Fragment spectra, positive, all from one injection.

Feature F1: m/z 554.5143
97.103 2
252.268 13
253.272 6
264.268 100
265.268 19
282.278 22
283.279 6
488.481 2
Ion C34H68NO4+, likely [M+H]+ of C34H67NO4; structure open. Confidence 0.98. Observed at 626 s.
Peaks: 282.278 C18H36NO+; 264.268 C18H34N+; 252.268 C17H34N+

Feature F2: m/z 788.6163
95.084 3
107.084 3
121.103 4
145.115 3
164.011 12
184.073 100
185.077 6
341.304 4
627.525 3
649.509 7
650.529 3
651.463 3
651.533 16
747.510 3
[M+H]+ of PC 36:1, C44H86NO8P (rule-based lipid annotation). Observed at 787 s.

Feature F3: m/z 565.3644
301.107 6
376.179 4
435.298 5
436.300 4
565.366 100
Ion C29H54N2NaO5S+, likely [M+Na]+ of C29H54N2O5S; structure open. This ion alone may not settle the call. Confidence 0.90. Observed at 507 s.

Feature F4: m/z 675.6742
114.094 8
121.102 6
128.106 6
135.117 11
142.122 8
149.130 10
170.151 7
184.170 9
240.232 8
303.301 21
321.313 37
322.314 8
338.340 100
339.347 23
Ion formula C44H87N2O2+; adduct and structure open. Likely class: Fatty Acyls. Confidence 0.99. Observed at 579 s.
Peaks: 338.340 C22H44NO+; 321.313 C22H41O+; 303.301 C17H39N2O2+; 240.232 C15H30NO+; 142.122 C8H16NO+; 135.117 C10H15+; 128.106 C7H14NO+

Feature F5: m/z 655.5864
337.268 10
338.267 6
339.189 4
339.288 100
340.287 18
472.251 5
Ion formula C38H80NaO6+; adduct and structure open. Confidence 0.91. Observed at 516 s.
Peaks: 339.288 C21H39O3+

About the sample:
Sample origin: Mus musculus
Mass spectrometer: maXis
Study design: Antibiotic-treated mice were gavaged with individual bile acids (glycocholic, taurocholic, tyrosocholic, or a phenylalanocholic/leucocholic/tyrosocholic mix) or vehicle. Tissues and blood from many body sites were profiled by LC-MS to map bile acid distribution.
Sample metadata: method: C18 reverse phase, ESI positive, maXis Impact HD; health: healthy; extract: methanol-water (7:3); background: antibiotic treated (ampicillin, vancomycin, neomycin, metronidazole); treatment: gavage of phenylalanocholic, leucocholic and tyrosocholic acid mix; material: esophagus
Study: Antibiotic Mice All Tissue
Accession: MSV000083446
